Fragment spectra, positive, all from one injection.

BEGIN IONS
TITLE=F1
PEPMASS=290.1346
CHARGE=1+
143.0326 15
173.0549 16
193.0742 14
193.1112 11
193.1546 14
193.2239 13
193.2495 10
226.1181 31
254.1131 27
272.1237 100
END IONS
C11H20N3O6+; most likely C11H19N3O6 as [M+H]+. No structure assigned. (p = 0.92). tR 1.7 min.
Annotated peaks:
- 173.0549 = C6H9N2O4+ (loss of C5H11NO2)
- 226.1181 = C10H16N3O3+ (loss of CH2O2 + H2O)
- 254.1131 = C11H16N3O4+ (loss of 2 H2O)
- 272.1237 = C11H18N3O5+ (loss of H2O)

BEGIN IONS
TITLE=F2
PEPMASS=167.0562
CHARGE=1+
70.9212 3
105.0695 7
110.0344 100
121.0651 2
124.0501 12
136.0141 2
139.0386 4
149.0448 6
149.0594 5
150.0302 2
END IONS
C6H7N4O2+; most likely C6H6N4O2 as [M+H]+. No structure assigned. Likely class: Imidazopyrimidines. (p = 0.96). tR 2.0 min.
Annotated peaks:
- 110.0344 = C4H4N3O+ (loss of C2H3NO)
- 124.0501 = C5H6N3O+ (loss of HNCO)
- 149.0448 = C6H5N4O+ (loss of H2O)
Ranked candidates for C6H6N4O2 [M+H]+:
- 0.05 3-imino-5-methylpyrrolo[3,4-c]pyrazole-4,6-diol, Cn1c(O)c2c(c1O)C(=N)N=N2
- 0.05 1-Methylxanthine, Cn1c(=O)[nH]c2nc[nH]c2c1=O
- 0.90 not listed

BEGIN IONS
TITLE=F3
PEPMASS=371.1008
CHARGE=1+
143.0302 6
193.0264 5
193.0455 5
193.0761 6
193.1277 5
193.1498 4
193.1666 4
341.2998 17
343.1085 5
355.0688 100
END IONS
Unknown. tR 2.2 min.

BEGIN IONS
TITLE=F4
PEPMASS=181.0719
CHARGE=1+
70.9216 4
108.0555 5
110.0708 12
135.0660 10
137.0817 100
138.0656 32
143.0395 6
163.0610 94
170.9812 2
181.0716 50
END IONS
C7H8N4O2, seen as [M+H]+. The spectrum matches Theobromine, c1(=O)nc(O)c2c(ncn2C)n1C (MSI level 2). Compound class: Organoheterocyclic compounds / Imidazopyrimidines. tR 2.8 min.
Annotated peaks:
- 108.0555 = C5H6N3+ (loss of C2H3NO2)
- 110.0708 = C5H8N3+ (loss of C2HNO2)
- 135.0660 = C6H7N4+ (loss of CH2O2)
- 137.0817 = C6H9N4+ (loss of CO2)
- 138.0656 = C6H8N3O+ (loss of HNCO)
- 163.0610 = C7H7N4O+ (loss of H2O)
- 181.0716 = C7H9N4O2+ (precursor)

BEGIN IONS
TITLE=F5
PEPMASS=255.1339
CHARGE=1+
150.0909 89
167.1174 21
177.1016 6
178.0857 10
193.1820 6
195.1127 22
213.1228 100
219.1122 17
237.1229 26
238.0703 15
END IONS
C12H19N2O4+; most likely C12H18N2O4 as [M+H]+. No structure assigned. Likely class: Carboxylic acids and derivatives. (p = 0.89). tR 3.0 min.
Annotated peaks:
- 150.0909 = C9H12NO+ (loss of C3H7NO3)
- 167.1174 = C9H15N2O+ (loss of C3H4O3)
- 177.1016 = C10H13N2O+ (loss of C2H6O3)
- 178.0857 = C10H12NO2+ (loss of C2H7NO2)
- 195.1127 = C10H15N2O2+ (loss of C2H4O2)
- 213.1228 = C10H17N2O3+ (loss of C2H2O)
- 219.1122 = C12H15N2O2+ (loss of 2 H2O)
- 237.1229 = C12H17N2O3+ (loss of H2O)
Ranked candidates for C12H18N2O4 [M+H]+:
- 0.10 2-acetamido-6-(5-oxo-2H-pyrrol-1-yl)hexanoic acid, CC(=O)NC(CCCCN1CC=CC1=O)C(=O)O
- 0.06 CC#CC(=O)NCCCCC(NC(C)=O)C(=O)O (in silico)
- 0.84 not listed

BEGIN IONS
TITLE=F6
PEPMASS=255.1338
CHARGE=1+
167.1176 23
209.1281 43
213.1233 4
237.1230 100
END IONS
C12H19N2O4+; most likely C12H18N2O4 as [M+H]+. No structure assigned. Likely class: Carboxylic acids and derivatives. (p = 0.97). tR 4.0 min.
Annotated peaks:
- 167.1176 = C9H15N2O+ (loss of C3H4O3)
- 209.1281 = C11H17N2O2+ (loss of CH2O2)
- 237.1230 = C12H17N2O3+ (loss of H2O)
Ranked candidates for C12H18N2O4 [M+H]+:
- 0.11 2-acetamido-6-(5-oxo-2H-pyrrol-1-yl)hexanoic acid, CC(=O)NC(CCCCN1CC=CC1=O)C(=O)O
- 0.89 not listed

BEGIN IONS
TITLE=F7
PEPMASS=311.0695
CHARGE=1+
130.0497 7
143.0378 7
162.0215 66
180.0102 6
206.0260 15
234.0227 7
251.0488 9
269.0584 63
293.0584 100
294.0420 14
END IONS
C13H15N2O5S+; most likely C13H14N2O5S as [M+H]+. No structure assigned. Likely class: Carboxylic acids and derivatives. (p = 0.92). tR 4.4 min.
Annotated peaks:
- 130.0497 = C5H8NO3+ (loss of C8H7NO2S)
- 162.0215 = C5H8NO3S+ (loss of C8H7NO2)
- 180.0102 = C8H6NO2S+ (loss of C5H9NO3)
- 206.0260 = C10H8NO2S+ (loss of C3H7NO3)
- 251.0488 = C11H11N2O3S+ (loss of C2H4O2)
- 269.0584 = C11H13N2O4S+ (loss of C2H2O)
- 293.0584 = C13H13N2O4S+ (loss of H2O)
- 294.0420 = C13H12NO5S+ (loss of NH3)

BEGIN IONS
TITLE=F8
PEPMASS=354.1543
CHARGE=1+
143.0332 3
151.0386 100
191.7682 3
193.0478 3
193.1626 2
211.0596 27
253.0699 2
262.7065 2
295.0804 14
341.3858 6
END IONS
Ion formula C17H24NO7+; adduct and structure open. (p = 1.00). tR 4.4 min.
Annotated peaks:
- 151.0386 = C8H7O3+
- 211.0596 = C10H11O5+ (loss of C7H13NO2)
- 295.0804 = C14H15O7+ (loss of C3H9N)

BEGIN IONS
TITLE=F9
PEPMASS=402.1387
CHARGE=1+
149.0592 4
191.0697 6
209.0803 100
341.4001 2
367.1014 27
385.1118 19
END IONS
C17H24NO10+; most likely C17H20O10 as [M+NH4]+. No structure assigned. (p = 0.99). tR 4.7 min.
Annotated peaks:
- 191.0697 = C11H11O3+
- 209.0803 = C11H13O4+ (loss of C6H11NO6)
- 367.1014 = C17H19O9+ (loss of H2O + NH3)
- 385.1118 = C17H21O10+ (loss of NH3)

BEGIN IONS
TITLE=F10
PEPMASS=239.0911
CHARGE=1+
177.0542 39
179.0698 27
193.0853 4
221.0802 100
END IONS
C12H15O5+; most likely C12H14O5 as [M+H]+. No structure assigned. (p = 0.79). tR 5.0 min.
Annotated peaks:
- 177.0542 = C10H9O3+ (loss of C2H6O2)
- 179.0698 = C10H11O3+ (loss of C2H4O2)
- 221.0802 = C12H13O4+ (loss of H2O)

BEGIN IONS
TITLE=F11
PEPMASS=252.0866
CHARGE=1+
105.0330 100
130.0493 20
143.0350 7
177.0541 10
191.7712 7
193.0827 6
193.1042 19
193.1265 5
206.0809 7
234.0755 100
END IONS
C12H14NO5+; most likely C12H13NO5 as [M+H]+. No structure assigned. Likely class: Carboxylic acids and derivatives. (p = 0.94). tR 5.2 min.
Annotated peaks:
- 105.0330 = C7H5O+ (loss of C5H9NO4)
- 130.0493 = C5H8NO3+ (loss of C7H6O2)
- 177.0541 = C10H9O3+ (loss of C2H5NO2)
- 206.0809 = C11H12NO3+ (loss of CH2O2)
- 234.0755 = C12H12NO4+ (loss of H2O)
Ranked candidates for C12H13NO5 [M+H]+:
- 0.30 2-(phenylcarbonylamino)pentanedioic acid, O=C(O)CCC(NC(=O)c1ccccc1)C(=O)O
- 0.70 not listed

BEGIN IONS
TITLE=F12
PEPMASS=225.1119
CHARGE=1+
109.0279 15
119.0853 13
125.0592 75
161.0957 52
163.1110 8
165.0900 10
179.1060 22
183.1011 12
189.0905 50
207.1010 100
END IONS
C12H17O4+; most likely C12H16O4 as [M+H]+. No structure assigned. (p = 0.90). tR 5.4 min.
Annotated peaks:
- 109.0279 = C6H5O2+ (loss of C6H12O2)
- 119.0853 = C9H11+ (loss of C3H6O4)
- 125.0592 = C7H9O2+ (loss of C5H8O2)
- 161.0957 = C11H13O+ (loss of CH2O2 + H2O)
- 163.1110 = C11H15O+ (loss of CH2O3)
- 165.0900 = C10H13O2+ (loss of C2H4O2)
- 179.1060 = C11H15O2+ (loss of CH2O2)
- 183.1011 = C10H15O3+ (loss of C2H2O)
- 189.0905 = C12H13O2+ (loss of 2 H2O)
- 207.1010 = C12H15O3+ (loss of H2O)

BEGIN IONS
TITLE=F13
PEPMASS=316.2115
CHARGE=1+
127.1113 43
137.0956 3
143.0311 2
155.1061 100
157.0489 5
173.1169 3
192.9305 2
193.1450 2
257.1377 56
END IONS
Ion formula C16H30NO5+; adduct and structure open. (p = 0.99). tR 5.7 min.
Annotated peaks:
- 127.1113 = C8H15O+ (loss of C8H15NO4)
- 155.1061 = C9H15O2+ (loss of C7H15NO3)
- 157.0489 = C7H9O4+ (loss of C9H21NO)
- 257.1377 = C13H21O5+ (loss of C3H9N)

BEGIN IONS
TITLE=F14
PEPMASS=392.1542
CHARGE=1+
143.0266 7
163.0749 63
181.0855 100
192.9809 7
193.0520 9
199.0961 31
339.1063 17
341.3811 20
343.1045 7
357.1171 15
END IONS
C16H26NO10+; most likely C16H22O10 as [M+NH4]+. No structure assigned. (p = 0.96). tR 5.8 min.
Annotated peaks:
- 163.0749 = C10H11O2+
- 181.0855 = C10H13O3+
- 199.0961 = C10H15O4+ (loss of C6H11NO6)
- 339.1063 = C16H19O8+ (loss of 2 H2O + NH3)
- 357.1171 = C16H21O9+ (loss of H2O + NH3)

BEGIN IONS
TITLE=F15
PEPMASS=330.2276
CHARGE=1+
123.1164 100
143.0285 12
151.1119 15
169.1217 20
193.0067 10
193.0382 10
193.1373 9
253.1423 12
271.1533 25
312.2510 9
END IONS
Ion formula C17H32NO5+; adduct and structure open. (p = 0.94). tR 5.9 min.
Annotated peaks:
- 123.1164 = C9H15+
- 151.1119 = C10H15O+ (loss of C7H17NO4)
- 169.1217 = C10H17O2+ (loss of C7H15NO3)
- 253.1423 = C14H21O4+ (loss of C3H11NO)
- 271.1533 = C14H23O5+ (loss of C3H9N)

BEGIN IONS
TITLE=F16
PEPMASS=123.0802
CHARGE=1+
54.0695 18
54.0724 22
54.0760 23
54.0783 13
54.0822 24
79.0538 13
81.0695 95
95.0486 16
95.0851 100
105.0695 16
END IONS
Ion formula C8H11O+; adduct and structure open. (p = 0.98). tR 5.9 min.
Annotated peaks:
- 79.0538 = C6H7+ (loss of C2H4O)
- 81.0695 = C6H9+ (loss of C2H2O)
- 95.0486 = C6H7O+ (loss of C2H4)
- 95.0851 = C7H11+ (loss of CO)
- 105.0695 = C8H9+ (loss of H2O)

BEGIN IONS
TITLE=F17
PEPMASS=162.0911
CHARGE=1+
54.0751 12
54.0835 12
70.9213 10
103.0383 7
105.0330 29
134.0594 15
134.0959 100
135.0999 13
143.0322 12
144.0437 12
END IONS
C10H12NO+; most likely C10H11NO as [M+H]+. No structure assigned. (p = 0.95). tR 6.2 min.
Annotated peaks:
- 105.0330 = C7H5O+ (loss of C3H7N)
- 134.0594 = C8H8NO+ (loss of C2H4)
- 134.0959 = C9H12N+ (loss of CO)
Ranked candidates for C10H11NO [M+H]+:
- 0.13 1,3,5a,6-tetrahydro-3-benzazepin-2-one, O=C1CC2=CC=CCC2C=CN1
- 0.09 3,4-dimethyl-1,3-dihydroindol-2-one, Cc1cccc2c1C(C)C(=O)N2
- 0.05 1,3,6,7-tetrahydro-3-benzazepin-2-one, O=C1CC2=C(C=CN1)CCC=C2
- 0.73 not listed

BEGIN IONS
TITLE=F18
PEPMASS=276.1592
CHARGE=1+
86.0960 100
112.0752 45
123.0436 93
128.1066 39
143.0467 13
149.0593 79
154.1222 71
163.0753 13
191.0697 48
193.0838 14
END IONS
C16H22NO3+; most likely C16H21NO3 as [M+H]+. No structure assigned. (p = 0.91). tR 6.6 min.
Annotated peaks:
- 86.0960 = C5H12N+ (loss of C11H10O3)
- 112.0752 = C6H10NO+ (loss of C10H12O2)
- 123.0436 = C7H7O2+ (loss of C9H15NO)
- 128.1066 = C7H14NO+ (loss of C9H8O2)
- 149.0593 = C9H9O2+ (loss of C7H13NO)
- 154.1222 = C9H16NO+ (loss of C7H6O2)
- 163.0753 = C10H11O2+ (loss of C6H11NO)
- 191.0697 = C11H11O3+ (loss of C5H11N)
Ranked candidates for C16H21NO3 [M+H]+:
- 0.18 O=C(C=CCCc1ccc(O)c(O)c1)N1CCCCC1 (in silico)
- 0.82 not listed

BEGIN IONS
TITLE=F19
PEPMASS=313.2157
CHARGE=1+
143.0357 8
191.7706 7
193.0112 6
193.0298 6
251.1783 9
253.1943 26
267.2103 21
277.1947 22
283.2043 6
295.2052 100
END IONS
Ion formula C21H29O2+; adduct and structure open. (p = 1.00). tR 6.8 min.
Annotated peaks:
- 251.1783 = C19H23+ (loss of C2H6O2)
- 253.1943 = C19H25+ (loss of C2H4O2)
- 267.2103 = C20H27+ (loss of CH2O2)
- 277.1947 = C21H25+ (loss of 2 H2O)
- 283.2043 = C20H27O+ (loss of CH2O)
- 295.2052 = C21H27O+ (loss of H2O)

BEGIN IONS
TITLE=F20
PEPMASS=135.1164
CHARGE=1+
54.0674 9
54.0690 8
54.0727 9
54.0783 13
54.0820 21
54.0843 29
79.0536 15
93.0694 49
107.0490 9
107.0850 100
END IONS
Ion formula C10H15+; adduct and structure open. (p = 1.00). tR 7.2 min.
Annotated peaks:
- 79.0536 = C6H7+ (loss of C4H8)
- 93.0694 = C7H9+ (loss of C3H6)
- 107.0850 = C8H11+ (loss of C2H4)
Ranked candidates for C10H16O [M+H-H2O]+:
- 0.06 1(7),8-p-Menthadien-2-ol, C=C1CCC(C(=C)C)CC1O
- 0.04 Verbenol, CC1=CC(O)C2CC1C2(C)C
- 0.90 not listed

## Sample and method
Sample origin: Homo sapiens
Mass spectrometer: LTQ Orbitrap
Time: 360 min
Treatment: bilberry (Vaccinium myrtillus) supplement
Material: urine
Method: positive ionization, DDA, LTQ Orbitrap
Data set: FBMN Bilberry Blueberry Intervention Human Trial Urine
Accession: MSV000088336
